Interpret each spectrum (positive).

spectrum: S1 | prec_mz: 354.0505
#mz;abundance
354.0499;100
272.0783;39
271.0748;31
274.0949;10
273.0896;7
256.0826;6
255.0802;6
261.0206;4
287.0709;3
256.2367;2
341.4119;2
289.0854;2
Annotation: Unassigned. tR 4.6 min.

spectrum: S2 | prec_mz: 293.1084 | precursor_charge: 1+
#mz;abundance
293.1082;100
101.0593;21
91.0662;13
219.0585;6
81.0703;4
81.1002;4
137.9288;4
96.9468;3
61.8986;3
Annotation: No confident match or formula. tR 5.9 min.

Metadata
Mass spectrometer: Q Exactive
Run type: blank
Data set: BAAT knockout mouse metabolome
Keywords: Mouse, bile acid, BAAT
